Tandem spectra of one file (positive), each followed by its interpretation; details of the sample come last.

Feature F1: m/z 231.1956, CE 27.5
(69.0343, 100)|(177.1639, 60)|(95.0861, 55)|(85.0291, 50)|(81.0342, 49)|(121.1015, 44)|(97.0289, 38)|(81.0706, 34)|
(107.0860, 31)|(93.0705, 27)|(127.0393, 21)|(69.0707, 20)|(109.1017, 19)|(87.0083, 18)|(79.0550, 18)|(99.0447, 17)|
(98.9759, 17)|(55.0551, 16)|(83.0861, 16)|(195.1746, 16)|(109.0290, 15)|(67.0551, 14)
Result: Ion C13H27O3+, likely [M+H]+ of C13H26O3; structure open. Estimated probability 0.97.
Peak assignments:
  195.1746: C13H23O+ (loss of 2 H2O)
  177.1639: C13H21+ (loss of 3 H2O)
  121.1015: C9H13+ (loss of C4H14O3)
  109.1017: C8H13+ (loss of C5H14O3)
  107.0860: C8H11+ (loss of C5H16O3)
  99.0447: C5H7O2+ (loss of C8H20O)
  95.0861: C7H11+ (loss of C6H16O3)
  93.0705: C7H9+ (loss of C6H18O3)
  85.0291: C4H5O2+ (loss of C9H22O)
  83.0861: C6H11+ (loss of C7H16O3)
  81.0706: C6H9+ (loss of C7H18O3)
  81.0342: C5H5O+ (loss of C8H22O2)
  79.0550: C6H7+ (loss of C7H20O3)
  69.0707: C5H9+ (loss of C8H18O3)
  69.0343: C4H5O+ (loss of C9H22O2)
  67.0551: C5H7+ (loss of C8H20O3)
  55.0551: C4H7+ (loss of C9H20O3)

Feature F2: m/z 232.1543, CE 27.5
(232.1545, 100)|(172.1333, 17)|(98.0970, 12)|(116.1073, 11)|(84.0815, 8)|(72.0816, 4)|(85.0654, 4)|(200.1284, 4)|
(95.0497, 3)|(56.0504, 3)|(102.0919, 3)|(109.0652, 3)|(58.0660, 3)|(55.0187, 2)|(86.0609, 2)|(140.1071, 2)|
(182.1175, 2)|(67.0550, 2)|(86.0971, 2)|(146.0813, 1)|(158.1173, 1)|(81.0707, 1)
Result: Ion formula C11H22NO4+; adduct and structure open. Estimated probability 1.00.
Peak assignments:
  232.1545: precursor
  200.1284: C10H18NO3+ (loss of CH4O)
  182.1175: C10H16NO2+ (loss of CH6O2)
  172.1333: C9H18NO2+ (loss of C2H4O2)
  158.1173: C8H16NO2+ (loss of C3H6O2)
  146.0813: C6H12NO3+ (loss of C5H10O)
  140.1071: C8H14NO+ (loss of C3H8O3)
  116.1073: C6H14NO+ (loss of C5H8O3)
  109.0652: C7H9O+ (loss of C4H13NO3)
  102.0919: C5H12NO+ (loss of C6H10O3)
  98.0970: C6H12N+ (loss of C5H10O4)
  95.0497: C6H7O+ (loss of C5H15NO3)
  86.0971: C5H12N+ (loss of C6H10O4)
  86.0609: C4H8NO+ (loss of C7H14O3)
  85.0654: C5H9O+ (loss of C6H13NO3)
  84.0815: C5H10N+ (loss of C6H12O4)
  81.0707: C6H9+ (loss of C5H13NO4)
  72.0816: C4H10N+ (loss of C7H12O4)
  67.0550: C5H7+ (loss of C6H15NO4)
  58.0660: C3H8N+ (loss of C8H14O4)
  56.0504: C3H6N+ (loss of C8H16O4)
  55.0187: C3H3O+ (loss of C8H19NO3)

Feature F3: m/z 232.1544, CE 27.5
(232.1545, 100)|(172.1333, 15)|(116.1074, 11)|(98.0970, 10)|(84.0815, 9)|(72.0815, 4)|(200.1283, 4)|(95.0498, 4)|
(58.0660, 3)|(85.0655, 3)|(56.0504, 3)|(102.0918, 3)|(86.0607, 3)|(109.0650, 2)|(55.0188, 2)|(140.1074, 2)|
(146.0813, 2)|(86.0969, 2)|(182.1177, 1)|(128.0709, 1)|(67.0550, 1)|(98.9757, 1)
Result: Ion formula C11H22NO4+; adduct and structure open. Estimated probability 1.00.
Peak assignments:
  232.1545: precursor
  200.1283: C10H18NO3+ (loss of CH4O)
  182.1177: C10H16NO2+ (loss of CH6O2)
  172.1333: C9H18NO2+ (loss of C2H4O2)
  146.0813: C6H12NO3+ (loss of C5H10O)
  140.1074: C8H14NO+ (loss of C3H8O3)
  128.0709: C6H10NO2+ (loss of C5H12O2)
  116.1074: C6H14NO+ (loss of C5H8O3)
  109.0650: C7H9O+ (loss of C4H13NO3)
  102.0918: C5H12NO+ (loss of C6H10O3)
  98.0970: C6H12N+ (loss of C5H10O4)
  95.0498: C6H7O+ (loss of C5H15NO3)
  86.0969: C5H12N+ (loss of C6H10O4)
  86.0607: C4H8NO+ (loss of C7H14O3)
  85.0655: C5H9O+ (loss of C6H13NO3)
  84.0815: C5H10N+ (loss of C6H12O4)
  72.0815: C4H10N+ (loss of C7H12O4)
  67.0550: C5H7+ (loss of C6H15NO4)
  58.0660: C3H8N+ (loss of C8H14O4)
  56.0504: C3H6N+ (loss of C8H16O4)
  55.0188: C3H3O+ (loss of C8H19NO3)

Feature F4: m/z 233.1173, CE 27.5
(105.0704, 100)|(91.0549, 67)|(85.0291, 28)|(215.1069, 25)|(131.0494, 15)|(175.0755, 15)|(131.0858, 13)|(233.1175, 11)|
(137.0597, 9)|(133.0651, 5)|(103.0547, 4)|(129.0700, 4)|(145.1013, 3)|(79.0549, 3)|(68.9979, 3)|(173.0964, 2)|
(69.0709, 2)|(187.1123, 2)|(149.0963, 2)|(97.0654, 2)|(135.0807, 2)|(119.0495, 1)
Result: Ion C14H17O3+, likely [M+H]+ of C14H16O3; structure open. Estimated probability 0.96.
Peak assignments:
  233.1175: precursor
  215.1069: C14H15O2+ (loss of H2O)
  175.0755: C11H11O2+ (loss of C3H6O)
  137.0597: C8H9O2+ (loss of C6H8O)
  133.0651: C9H9O+ (loss of C5H8O2)
  131.0858: C10H11+ (loss of C4H6O3)
  131.0494: C9H7O+ (loss of C5H10O2)
  105.0704: C8H9+ (loss of C6H8O3)
  91.0549: C7H7+ (loss of C7H10O3)
  85.0291: C4H5O2+ (loss of C10H12O)

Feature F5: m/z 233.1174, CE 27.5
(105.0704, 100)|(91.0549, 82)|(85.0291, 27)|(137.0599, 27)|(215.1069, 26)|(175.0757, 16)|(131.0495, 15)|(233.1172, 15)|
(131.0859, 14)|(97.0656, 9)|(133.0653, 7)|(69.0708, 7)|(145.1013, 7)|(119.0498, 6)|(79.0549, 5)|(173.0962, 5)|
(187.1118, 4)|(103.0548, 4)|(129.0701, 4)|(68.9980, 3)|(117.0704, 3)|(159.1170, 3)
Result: Ion C14H17O3+, likely [M+H]+ of C14H16O3; structure open. Estimated probability 0.96.
Peak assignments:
  233.1172: precursor
  215.1069: C14H15O2+ (loss of H2O)
  187.1118: C13H15O+ (loss of CH2O2)
  175.0757: C11H11O2+ (loss of C3H6O)
  173.0962: C12H13O+ (loss of C2H4O2)
  145.1013: C11H13+ (loss of C3H4O3)
  137.0599: C8H9O2+ (loss of C6H8O)
  133.0653: C9H9O+ (loss of C5H8O2)
  131.0859: C10H11+ (loss of C4H6O3)
  131.0495: C9H7O+ (loss of C5H10O2)
  119.0498: C8H7O+ (loss of C6H10O2)
  105.0704: C8H9+ (loss of C6H8O3)
  97.0656: C6H9O+ (loss of C8H8O2)
  91.0549: C7H7+ (loss of C7H10O3)
  85.0291: C4H5O2+ (loss of C10H12O)
  79.0549: C6H7+ (loss of C8H10O3)
  69.0708: C5H9+ (loss of C9H8O3)

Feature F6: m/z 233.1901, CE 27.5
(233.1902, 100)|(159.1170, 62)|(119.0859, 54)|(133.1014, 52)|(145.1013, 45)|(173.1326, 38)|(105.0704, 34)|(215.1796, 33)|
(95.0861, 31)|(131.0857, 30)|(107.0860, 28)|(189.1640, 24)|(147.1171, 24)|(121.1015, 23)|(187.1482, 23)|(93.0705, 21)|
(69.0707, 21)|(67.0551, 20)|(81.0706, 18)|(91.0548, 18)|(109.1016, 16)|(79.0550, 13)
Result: Ion formula C16H25O+; adduct and structure open. Estimated probability 1.00.
Peak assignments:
  233.1902: precursor
  215.1796: C16H23+ (loss of H2O)
  189.1640: C14H21+ (loss of C2H4O)
  187.1482: C14H19+ (loss of C2H6O)
  173.1326: C13H17+ (loss of C3H8O)
  159.1170: C12H15+ (loss of C4H10O)
  147.1171: C11H15+ (loss of C5H10O)
  145.1013: C11H13+ (loss of C5H12O)
  133.1014: C10H13+ (loss of C6H12O)
  131.0857: C10H11+ (loss of C6H14O)
  121.1015: C9H13+ (loss of C7H12O)
  119.0859: C9H11+ (loss of C7H14O)
  109.1016: C8H13+ (loss of C8H12O)
  107.0860: C8H11+ (loss of C8H14O)
  105.0704: C8H9+ (loss of C8H16O)
  95.0861: C7H11+ (loss of C9H14O)
  93.0705: C7H9+ (loss of C9H16O)
  91.0548: C7H7+ (loss of C9H18O)
  81.0706: C6H9+ (loss of C10H16O)
  79.0550: C6H7+ (loss of C10H18O)
  69.0707: C5H9+ (loss of C11H16O)
  67.0551: C5H7+ (loss of C11H18O)

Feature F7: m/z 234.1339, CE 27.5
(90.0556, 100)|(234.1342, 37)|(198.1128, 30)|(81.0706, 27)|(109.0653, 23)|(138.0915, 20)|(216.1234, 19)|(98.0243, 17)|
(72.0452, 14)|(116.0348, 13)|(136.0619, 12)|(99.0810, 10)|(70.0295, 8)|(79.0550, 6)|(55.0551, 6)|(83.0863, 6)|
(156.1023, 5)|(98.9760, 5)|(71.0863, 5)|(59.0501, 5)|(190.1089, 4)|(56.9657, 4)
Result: Ion C10H20NO5+, likely [M+H]+ of C10H19NO5; structure open. Estimated probability 0.97.
Chance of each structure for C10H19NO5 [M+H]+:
  CC(O)C(C)(C)C(O)C(=O)NCCC(=O)O 0.20
  CCC(C)(CO)C(O)C(=O)NCCC(=O)O (in silico) 0.10
  CC(C)(CCO)C(O)C(=O)NCCC(=O)O 0.03
  none of these 0.67
Peak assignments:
  234.1342: precursor
  216.1234: C10H18NO4+ (loss of H2O)
  198.1128: C10H16NO3+ (loss of 2 H2O)
  156.1023: C8H14NO2+ (loss of C2H6O3)
  138.0915: C8H12NO+ (loss of C2H8O4)
  116.0348: C4H6NO3+ (loss of C6H14O2)
  109.0653: C7H9O+ (loss of C3H11NO4)
  99.0810: C6H11O+ (loss of C4H9NO4)
  98.0243: C4H4NO2+ (loss of C6H16O3)
  90.0556: C3H8NO2+ (loss of C7H12O3)
  83.0863: C6H11+ (loss of C4H9NO5)
  81.0706: C6H9+ (loss of C4H11NO5)
  79.0550: C6H7+ (loss of C4H13NO5)
  72.0452: C3H6NO+ (loss of C7H14O4)
  71.0863: C5H11+ (loss of C5H9NO5)
  70.0295: C3H4NO+ (loss of C7H16O4)
  59.0501: C3H7O+ (loss of C7H13NO4)
  55.0551: C4H7+ (loss of C6H13NO5)

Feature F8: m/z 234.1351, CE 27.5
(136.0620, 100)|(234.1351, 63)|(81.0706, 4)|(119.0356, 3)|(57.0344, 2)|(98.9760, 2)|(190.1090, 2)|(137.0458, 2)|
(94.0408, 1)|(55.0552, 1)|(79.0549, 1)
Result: Ion C11H16N5O+, likely [M+H]+ of C11H15N5O; structure open. Estimated probability 0.98.
Chance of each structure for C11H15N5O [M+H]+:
  9-(5-ethyloxolan-2-yl)purin-6-amine, CCC1CCC(n2cnc3c(N)ncnc32)O1 0.04
  9-[(2R,4S,5R)-4,5-dimethyloxolan-2-yl]purin-6-amine, CC1CC(n2cnc3c(N)ncnc32)OC1C 0.04
  9-[(5R)-3,5-dimethyloxolan-2-yl]purin-6-amine, CC1CC(C)C(n2cnc3c(N)ncnc32)O1 0.03
  none of these 0.89
Peak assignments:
  234.1351: precursor
  136.0620: C5H6N5+ (loss of C6H10O)

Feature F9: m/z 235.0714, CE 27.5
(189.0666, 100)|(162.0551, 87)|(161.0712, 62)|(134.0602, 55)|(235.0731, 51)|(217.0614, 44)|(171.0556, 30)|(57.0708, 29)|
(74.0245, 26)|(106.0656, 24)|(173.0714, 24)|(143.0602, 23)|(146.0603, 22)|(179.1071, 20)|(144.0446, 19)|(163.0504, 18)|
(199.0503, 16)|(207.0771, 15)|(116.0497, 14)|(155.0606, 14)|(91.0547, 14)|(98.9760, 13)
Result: Ion formula C11H11N2O4+; adduct and structure open. Estimated probability 0.99.
Peak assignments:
  235.0731: precursor
  217.0614: C11H9N2O3+ (loss of H2O)
  207.0771: C10H11N2O3+ (loss of CO)
  199.0503: C11H7N2O2+ (loss of 2 H2O)
  189.0666: C10H9N2O2+ (loss of CH2O2)
  173.0714: C10H9N2O+ (loss of CH2O3)
  171.0556: C10H7N2O+ (loss of CH2O2 + H2O)
  163.0504: C8H7N2O2+ (loss of C3H4O2)
  162.0551: C9H8NO2+ (loss of C2H3NO2)
  161.0712: C9H9N2O+ (loss of C2H2O3)
  155.0606: C10H7N2+ (loss of CH4O4)
  146.0603: C9H8NO+ (loss of C2H3NO3)
  144.0446: C9H6NO+ (loss of C2H5NO3)
  143.0602: C9H7N2+ (loss of C2H4O4)
  134.0602: C8H8NO+ (loss of C3H3NO3)
  116.0497: C8H6N+ (loss of C3H5NO4)
  106.0656: C7H8N+ (loss of C4H3NO4)
  91.0547: C7H7+ (loss of C4H4N2O4)
  74.0245: C2H4NO2+ (loss of C9H7NO2)

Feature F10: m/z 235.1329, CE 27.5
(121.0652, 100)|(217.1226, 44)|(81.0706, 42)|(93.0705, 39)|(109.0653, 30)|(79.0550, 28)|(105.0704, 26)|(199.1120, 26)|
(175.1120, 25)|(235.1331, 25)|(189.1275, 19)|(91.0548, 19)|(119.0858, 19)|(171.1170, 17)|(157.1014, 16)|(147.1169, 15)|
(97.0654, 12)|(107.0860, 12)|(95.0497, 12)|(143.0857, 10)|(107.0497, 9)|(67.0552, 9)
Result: Ion formula C14H19O3+; adduct and structure open. Estimated probability 1.00.
Peak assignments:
  235.1331: precursor
  217.1226: C14H17O2+ (loss of H2O)
  199.1120: C14H15O+ (loss of 2 H2O)
  189.1275: C13H17O+ (loss of CH2O2)
  175.1120: C12H15O+ (loss of C2H4O2)
  171.1170: C13H15+ (loss of CH2O2 + H2O)
  157.1014: C12H13+ (loss of C2H6O3)
  147.1169: C11H15+ (loss of C3H4O3)
  143.0857: C11H11+ (loss of C3H8O3)
  121.0652: C8H9O+ (loss of C6H10O2)
  119.0858: C9H11+ (loss of C5H8O3)
  109.0653: C7H9O+ (loss of C7H10O2)
  107.0860: C8H11+ (loss of C6H8O3)
  107.0497: C7H7O+ (loss of C7H12O2)
  105.0704: C8H9+ (loss of C6H10O3)
  97.0654: C6H9O+ (loss of C8H10O2)
  95.0497: C6H7O+ (loss of C8H12O2)
  93.0705: C7H9+ (loss of C7H10O3)
  91.0548: C7H7+ (loss of C7H12O3)
  81.0706: C6H9+ (loss of C8H10O3)
  79.0550: C6H7+ (loss of C8H12O3)
  67.0552: C5H7+ (loss of C9H12O3)

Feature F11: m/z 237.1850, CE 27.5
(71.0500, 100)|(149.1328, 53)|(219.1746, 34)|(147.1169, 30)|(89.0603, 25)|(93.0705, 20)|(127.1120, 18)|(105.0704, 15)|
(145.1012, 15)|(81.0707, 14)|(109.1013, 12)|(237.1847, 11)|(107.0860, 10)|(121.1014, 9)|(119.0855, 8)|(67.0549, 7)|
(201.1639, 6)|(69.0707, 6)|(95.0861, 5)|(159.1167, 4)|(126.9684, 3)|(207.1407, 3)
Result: Ion formula C15H25O2+; adduct and structure open. Estimated probability 1.00.
Peak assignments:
  237.1847: precursor
  219.1746: C15H23O+ (loss of H2O)
  201.1639: C15H21+ (loss of 2 H2O)
  159.1167: C12H15+ (loss of C3H10O2)
  149.1328: C11H17+ (loss of C4H8O2)
  147.1169: C11H15+ (loss of C4H10O2)
  127.1120: C8H15O+ (loss of C7H10O)
  121.1014: C9H13+ (loss of C6H12O2)
  119.0855: C9H11+ (loss of C6H14O2)
  109.1013: C8H13+ (loss of C7H12O2)
  107.0860: C8H11+ (loss of C7H14O2)
  105.0704: C8H9+ (loss of C7H16O2)
  95.0861: C7H11+ (loss of C8H14O2)
  93.0705: C7H9+ (loss of C8H16O2)
  81.0707: C6H9+ (loss of C9H16O2)
  71.0500: C4H7O+ (loss of C11H18O)
  69.0707: C5H9+ (loss of C10H16O2)
  67.0549: C5H7+ (loss of C10H18O2)

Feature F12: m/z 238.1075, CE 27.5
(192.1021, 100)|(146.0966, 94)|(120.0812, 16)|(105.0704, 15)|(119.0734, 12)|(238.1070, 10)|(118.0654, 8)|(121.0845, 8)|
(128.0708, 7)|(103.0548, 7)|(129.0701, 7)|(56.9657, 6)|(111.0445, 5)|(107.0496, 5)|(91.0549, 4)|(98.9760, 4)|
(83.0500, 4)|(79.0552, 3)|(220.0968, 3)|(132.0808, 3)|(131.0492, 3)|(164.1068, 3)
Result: [M+H]+ of C12H15NO4; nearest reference CC(NC(Cc1ccccc1)C(=O)O)C(=O)O, or a close isomer.
Peak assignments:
  238.1070: precursor
  192.1021: C11H14NO2+ (loss of CH2O2)
  164.1068: C10H14NO+ (loss of C2H2O3)
  146.0966: C10H12N+ (loss of C2H4O4)
  131.0492: C9H7O+ (loss of C3H9NO3)
  120.0812: C8H10N+ (loss of C4H6O4)
  119.0734: C8H9N+•
  118.0654: C8H8N+ (loss of C4H8O4)
  107.0496: C7H7O+ (loss of C5H9NO3)
  105.0704: C8H9+ (loss of C4H7NO4)
  103.0548: C8H7+ (loss of C4H9NO4)

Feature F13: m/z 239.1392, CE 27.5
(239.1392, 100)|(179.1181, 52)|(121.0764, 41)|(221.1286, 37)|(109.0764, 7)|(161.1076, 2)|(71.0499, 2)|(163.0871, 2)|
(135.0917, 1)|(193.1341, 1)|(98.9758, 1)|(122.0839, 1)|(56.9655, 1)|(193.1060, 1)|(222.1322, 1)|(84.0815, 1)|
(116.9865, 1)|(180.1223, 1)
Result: Ion formula C12H19N2O3+; adduct and structure open. Estimated probability 0.99.
Peak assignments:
  239.1392: precursor
  221.1286: C12H17N2O2+ (loss of H2O)
  179.1181: C10H15N2O+ (loss of C2H4O2)
  161.1076: C10H13N2+ (loss of C2H6O3)
  121.0764: C7H9N2+ (loss of C5H10O3)
  109.0764: C6H9N2+ (loss of C6H10O3)

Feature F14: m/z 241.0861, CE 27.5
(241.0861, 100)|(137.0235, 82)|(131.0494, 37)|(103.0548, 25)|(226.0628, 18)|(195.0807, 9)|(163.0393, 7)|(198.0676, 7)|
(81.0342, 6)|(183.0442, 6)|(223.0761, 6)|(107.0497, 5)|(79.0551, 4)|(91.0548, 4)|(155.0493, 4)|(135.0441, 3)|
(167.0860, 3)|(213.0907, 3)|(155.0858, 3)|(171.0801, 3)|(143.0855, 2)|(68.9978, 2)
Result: [M+H]+, C15H12O3, O=C1CC(c2ccccc2)Oc2cc(O)ccc21, 7-Hydroxyflavanone [level 2] Alternative with the same formula: 2',4'-Dihydroxychalcone (O=C(C=Cc1ccccc1)c1ccc(O)cc1O).
Peak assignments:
  241.0861: precursor
  226.0628: C14H10O3+•
  223.0761: C15H11O2+ (loss of H2O)
  195.0807: C14H11O+ (loss of CH2O2)
  171.0801: C12H11O+ (loss of C3H2O2)
  167.0860: C13H11+ (loss of C2H2O3)
  163.0393: C9H7O3+ (loss of C6H6)
  155.0858: C12H11+ (loss of C3H2O3)
  143.0855: C11H11+ (loss of C4H2O3)
  137.0235: C7H5O3+ (loss of C8H8)
  135.0441: C8H7O2+ (loss of C7H6O)
  131.0494: C9H7O+ (loss of C6H6O2)
  107.0497: C7H7O+ (loss of C8H6O2)
  103.0548: C8H7+ (loss of C7H6O3)
  91.0548: C7H7+ (loss of C8H6O3)
  81.0342: C5H5O+ (loss of C10H8O2)
  79.0551: C6H7+ (loss of C9H6O3)
  68.9978: C3HO2+ (loss of C12H12O)

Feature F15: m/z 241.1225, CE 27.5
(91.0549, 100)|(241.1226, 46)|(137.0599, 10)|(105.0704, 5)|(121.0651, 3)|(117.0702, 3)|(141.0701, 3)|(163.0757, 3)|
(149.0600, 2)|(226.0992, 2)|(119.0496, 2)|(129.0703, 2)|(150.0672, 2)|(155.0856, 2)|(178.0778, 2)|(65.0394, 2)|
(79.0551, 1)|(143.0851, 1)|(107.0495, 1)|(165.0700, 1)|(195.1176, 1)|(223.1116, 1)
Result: Ion formula C16H17O2+; adduct and structure open. Estimated probability 1.00.
Peak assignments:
  241.1226: precursor
  137.0599: C8H9O2+ (loss of C8H8)
  105.0704: C8H9+ (loss of C8H8O2)
  91.0549: C7H7+ (loss of C9H10O2)

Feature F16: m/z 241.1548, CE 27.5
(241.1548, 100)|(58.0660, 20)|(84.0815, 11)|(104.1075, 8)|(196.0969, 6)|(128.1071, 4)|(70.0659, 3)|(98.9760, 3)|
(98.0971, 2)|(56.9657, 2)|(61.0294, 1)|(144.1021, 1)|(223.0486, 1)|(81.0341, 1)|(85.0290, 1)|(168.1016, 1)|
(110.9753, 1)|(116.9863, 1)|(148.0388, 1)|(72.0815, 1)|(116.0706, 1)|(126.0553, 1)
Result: Ion formula C12H21N2O3+; adduct and structure open. Likely class: Carboxylic acids and derivatives. Estimated probability 1.00.
Chance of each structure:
  N,N-dimethyl-prolyl-proline, C[N+]1(C)CCCC1C(=O)N1CCCC1C(=O)O as [M]+ 0.30
  CN(C)CCC=CC(=O)N1CCCC1C(=O)O as [M+H]+ (in silico) 0.03
  none of these 0.67
Peak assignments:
  241.1548: precursor
  196.0969: C10H14NO3+ (loss of C2H7N)
  144.1021: C7H14NO2+ (loss of C5H7NO)
  128.1071: C7H14NO+ (loss of C5H7NO2)
  104.1075: C5H14NO+ (loss of C7H7NO2)
  98.0971: C6H12N+ (loss of C6H9NO3)
  84.0815: C5H10N+ (loss of C7H11NO3)
  70.0659: C4H8N+ (loss of C8H13NO3)
  61.0294: C2H5O2+ (loss of C10H16N2O)
  58.0660: C3H8N+ (loss of C9H13NO3)

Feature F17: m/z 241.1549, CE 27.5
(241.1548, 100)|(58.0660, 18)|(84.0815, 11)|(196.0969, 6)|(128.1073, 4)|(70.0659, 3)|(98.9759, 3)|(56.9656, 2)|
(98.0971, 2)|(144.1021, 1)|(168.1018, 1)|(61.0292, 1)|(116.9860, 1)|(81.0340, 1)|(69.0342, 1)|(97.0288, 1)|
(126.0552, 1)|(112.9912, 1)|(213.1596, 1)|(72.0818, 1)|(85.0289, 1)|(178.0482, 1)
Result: Ion formula C12H21N2O3+; adduct and structure open. Estimated probability 1.00.
Chance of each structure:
  N,N-dimethyl-prolyl-proline, C[N+]1(C)CCCC1C(=O)N1CCCC1C(=O)O as [M]+ 0.30
  CN(C)CCC=CC(=O)N1CCCC1C(=O)O as [M+H]+ (in silico) 0.03
  none of these 0.67
Peak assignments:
  241.1548: precursor
  196.0969: C10H14NO3+ (loss of C2H7N)
  168.1018: C9H14NO2+ (loss of C3H7NO)
  144.1021: C7H14NO2+ (loss of C5H7NO)
  128.1073: C7H14NO+ (loss of C5H7NO2)
  98.0971: C6H12N+ (loss of C6H9NO3)
  84.0815: C5H10N+ (loss of C7H11NO3)
  81.0340: C5H5O+ (loss of C7H16N2O2)
  70.0659: C4H8N+ (loss of C8H13NO3)
  61.0292: C2H5O2+ (loss of C10H16N2O)
  58.0660: C3H8N+ (loss of C9H13NO3)

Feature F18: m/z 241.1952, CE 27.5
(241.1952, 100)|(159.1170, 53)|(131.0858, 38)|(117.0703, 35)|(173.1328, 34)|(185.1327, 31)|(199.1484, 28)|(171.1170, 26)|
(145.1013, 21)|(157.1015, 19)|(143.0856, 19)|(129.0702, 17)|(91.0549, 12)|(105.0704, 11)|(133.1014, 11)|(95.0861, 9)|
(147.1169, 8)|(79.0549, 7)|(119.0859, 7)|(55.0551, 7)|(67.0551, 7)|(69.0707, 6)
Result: Ion formula C18H25+; adduct and structure open. Estimated probability 0.99.
Peak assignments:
  241.1952: precursor
  199.1484: C15H19+ (loss of C3H6)
  185.1327: C14H17+ (loss of C4H8)
  173.1328: C13H17+ (loss of C5H8)
  171.1170: C13H15+ (loss of C5H10)
  159.1170: C12H15+ (loss of C6H10)
  157.1015: C12H13+ (loss of C6H12)
  147.1169: C11H15+ (loss of C7H10)
  145.1013: C11H13+ (loss of C7H12)
  143.0856: C11H11+ (loss of C7H14)
  133.1014: C10H13+ (loss of C8H12)
  131.0858: C10H11+ (loss of C8H14)
  129.0702: C10H9+ (loss of C8H16)
  119.0859: C9H11+ (loss of C9H14)
  117.0703: C9H9+ (loss of C9H16)
  105.0704: C8H9+ (loss of C10H16)
  95.0861: C7H11+ (loss of C11H14)
  91.0549: C7H7+ (loss of C11H18)
  79.0549: C6H7+ (loss of C12H18)
  69.0707: C5H9+ (loss of C13H16)
  67.0551: C5H7+ (loss of C13H18)
  55.0551: C4H7+ (loss of C14H18)

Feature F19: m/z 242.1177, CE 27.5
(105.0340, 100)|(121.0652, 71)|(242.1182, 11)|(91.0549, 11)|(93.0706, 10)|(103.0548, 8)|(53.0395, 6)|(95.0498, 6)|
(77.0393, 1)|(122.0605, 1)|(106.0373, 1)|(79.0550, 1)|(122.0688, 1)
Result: Ion formula C15H16NO2+; adduct and structure open. Likely class: Phenols. Estimated probability 1.00.
Peak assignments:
  242.1182: precursor
  121.0652: C8H9O+ (loss of C7H7NO)
  105.0340: C7H5O+ (loss of C8H11NO)
  103.0548: C8H7+ (loss of C7H9NO2)
  95.0498: C6H7O+ (loss of C9H9NO)
  93.0706: C7H9+ (loss of C8H7NO2)
  91.0549: C7H7+ (loss of C8H9NO2)
  53.0395: C4H5+ (loss of C11H11NO2)

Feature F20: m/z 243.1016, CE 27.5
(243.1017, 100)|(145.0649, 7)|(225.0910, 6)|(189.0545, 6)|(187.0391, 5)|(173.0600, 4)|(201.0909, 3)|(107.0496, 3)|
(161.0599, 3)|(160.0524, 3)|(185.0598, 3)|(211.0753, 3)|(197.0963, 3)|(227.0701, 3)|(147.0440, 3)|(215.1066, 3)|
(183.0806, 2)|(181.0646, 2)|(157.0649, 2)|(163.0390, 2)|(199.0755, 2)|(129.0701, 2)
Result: Ion formula C15H15O3+; adduct and structure open. Estimated probability 1.00.
Peak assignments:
  243.1017: precursor
  227.0701: C14H11O3+ (loss of CH4)
  225.0910: C15H13O2+ (loss of H2O)
  215.1066: C14H15O2+ (loss of CO)
  211.0753: C14H11O2+ (loss of CH4O)
  201.0909: C13H13O2+ (loss of C2H2O)
  199.0755: C13H11O2+ (loss of C2H4O)
  197.0963: C14H13O+ (loss of CH2O2)
  189.0545: C11H9O3+ (loss of C4H6)
  187.0391: C11H7O3+ (loss of C4H8)
  185.0598: C12H9O2+ (loss of C3H6O)
  183.0806: C13H11O+ (loss of C2H4O2)
  181.0646: C13H9O+ (loss of C2H6O2)
  173.0600: C11H9O2+ (loss of C4H6O)
  163.0390: C9H7O3+ (loss of C6H8)
  161.0599: C10H9O2+ (loss of C5H6O)
  160.0524: C10H8O2+•
  157.0649: C11H9O+ (loss of C4H6O2)
  147.0440: C9H7O2+ (loss of C6H8O)
  145.0649: C10H9O+ (loss of C5H6O2)
  129.0701: C10H9+ (loss of C5H6O3)
  107.0496: C7H7O+ (loss of C8H8O2)

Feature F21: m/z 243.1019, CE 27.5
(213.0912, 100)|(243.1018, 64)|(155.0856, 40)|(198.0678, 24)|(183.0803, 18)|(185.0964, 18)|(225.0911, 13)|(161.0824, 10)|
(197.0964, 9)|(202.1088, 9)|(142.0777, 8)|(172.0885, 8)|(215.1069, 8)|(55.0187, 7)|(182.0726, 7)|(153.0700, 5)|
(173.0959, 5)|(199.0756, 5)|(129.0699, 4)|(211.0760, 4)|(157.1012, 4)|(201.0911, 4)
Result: Ion formula C15H15O3+; adduct and structure open. Estimated probability 0.99.
Peak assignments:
  243.1018: precursor
  225.0911: C15H13O2+ (loss of H2O)
  215.1069: C14H15O2+ (loss of CO)
  213.0912: C14H13O2+ (loss of CH2O)
  211.0760: C14H11O2+ (loss of CH4O)
  201.0911: C13H13O2+ (loss of C2H2O)
  199.0756: C13H11O2+ (loss of C2H4O)
  198.0678: C13H10O2+•
  197.0964: C14H13O+ (loss of CH2O2)
  185.0964: C13H13O+ (loss of C2H2O2)
  183.0803: C13H11O+ (loss of C2H4O2)
  173.0959: C12H13O+ (loss of C3H2O2)
  157.1012: C12H13+ (loss of C3H2O3)
  155.0856: C12H11+ (loss of C3H4O3)
  153.0700: C12H9+ (loss of C3H6O3)
  129.0699: C10H9+ (loss of C5H6O3)
  55.0187: C3H3O+ (loss of C12H12O2)

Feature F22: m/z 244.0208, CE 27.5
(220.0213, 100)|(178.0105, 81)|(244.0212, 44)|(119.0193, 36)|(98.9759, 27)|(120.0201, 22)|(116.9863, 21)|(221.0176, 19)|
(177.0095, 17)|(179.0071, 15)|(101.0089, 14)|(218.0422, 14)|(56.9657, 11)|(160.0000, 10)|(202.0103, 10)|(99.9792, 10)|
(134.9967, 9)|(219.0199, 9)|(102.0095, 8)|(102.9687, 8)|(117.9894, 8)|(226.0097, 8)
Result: No annotation.

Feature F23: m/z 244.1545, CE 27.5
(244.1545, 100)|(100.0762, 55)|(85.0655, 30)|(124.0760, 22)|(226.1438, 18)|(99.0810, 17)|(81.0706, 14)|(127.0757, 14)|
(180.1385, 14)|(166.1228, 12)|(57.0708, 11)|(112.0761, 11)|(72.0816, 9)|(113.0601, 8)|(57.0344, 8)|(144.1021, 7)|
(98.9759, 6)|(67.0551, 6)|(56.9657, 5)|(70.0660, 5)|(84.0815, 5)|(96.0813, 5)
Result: Ion formula C12H22NO4+; adduct and structure open. Estimated probability 0.98.
Peak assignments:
  244.1545: precursor
  226.1438: C12H20NO3+ (loss of H2O)
  180.1385: C11H18NO+ (loss of CH2O2 + H2O)
  166.1228: C10H16NO+ (loss of C2H6O3)
  144.1021: C7H14NO2+ (loss of C5H8O2)
  127.0757: C7H11O2+ (loss of C5H11NO2)
  124.0760: C7H10NO+ (loss of C5H12O3)
  113.0601: C6H9O2+ (loss of C6H13NO2)
  112.0761: C6H10NO+ (loss of C6H12O3)
  100.0762: C5H10NO+ (loss of C7H12O3)
  99.0810: C6H11O+ (loss of C6H11NO3)
  96.0813: C6H10N+ (loss of C6H12O4)
  85.0655: C5H9O+ (loss of C7H13NO3)
  84.0815: C5H10N+ (loss of C7H12O4)
  81.0706: C6H9+ (loss of C6H13NO4)
  72.0816: C4H10N+ (loss of C8H12O4)
  70.0660: C4H8N+ (loss of C8H14O4)
  67.0551: C5H7+ (loss of C7H15NO4)
  57.0708: C4H9+ (loss of C8H13NO4)
  57.0344: C3H5O+ (loss of C9H17NO3)

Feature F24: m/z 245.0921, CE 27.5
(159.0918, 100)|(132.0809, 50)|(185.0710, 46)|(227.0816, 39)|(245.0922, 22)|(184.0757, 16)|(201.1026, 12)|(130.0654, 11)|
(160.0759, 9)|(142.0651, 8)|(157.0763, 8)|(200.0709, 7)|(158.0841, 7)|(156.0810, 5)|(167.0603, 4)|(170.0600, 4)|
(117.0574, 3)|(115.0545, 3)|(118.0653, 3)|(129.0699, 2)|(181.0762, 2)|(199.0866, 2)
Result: Ion formula C13H13N2O3+; adduct and structure open. Estimated probability 1.00.
Chance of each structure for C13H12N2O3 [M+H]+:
  O=C(O)CC(=O)NC=Cc1c[nH]c2ccccc12 (in silico) 0.10
  4-(1H-indol-3-yl)-2-oxopyrrolidine-3-carboxylic acid, O=C(O)C1C(=O)NCC1c1c[nH]c2ccccc12 0.08
  none of these 0.82
Peak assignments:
  245.0922: precursor
  227.0816: C13H11N2O2+ (loss of H2O)
  201.1026: C12H13N2O+ (loss of CO2)
  200.0709: C12H10NO2+ (loss of CH3NO)
  185.0710: C11H9N2O+ (loss of C2H4O2)
  184.0757: C12H10NO+ (loss of CH3NO2)
  167.0603: C11H7N2+ (loss of C2H6O3)
  160.0759: C10H10NO+ (loss of C3H3NO2)
  159.0918: C10H11N2+ (loss of C3H2O3)
  157.0763: C10H9N2+ (loss of C3H4O3)
  156.0810: C11H10N+ (loss of C2H3NO3)
  142.0651: C10H8N+ (loss of C3H5NO3)
  132.0809: C9H10N+ (loss of C4H3NO3)
  130.0654: C9H8N+ (loss of C4H5NO3)

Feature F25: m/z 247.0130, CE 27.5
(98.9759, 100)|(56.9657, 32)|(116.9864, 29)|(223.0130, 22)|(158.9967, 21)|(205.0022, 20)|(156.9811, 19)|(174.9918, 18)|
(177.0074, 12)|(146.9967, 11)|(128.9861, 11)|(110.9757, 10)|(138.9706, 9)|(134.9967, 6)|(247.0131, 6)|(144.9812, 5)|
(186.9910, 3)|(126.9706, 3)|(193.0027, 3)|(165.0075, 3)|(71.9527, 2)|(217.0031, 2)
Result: Unassigned.

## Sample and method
Organism listed for the study: Amorpha fruticosa
MS platform: Q Exactive
Dataset: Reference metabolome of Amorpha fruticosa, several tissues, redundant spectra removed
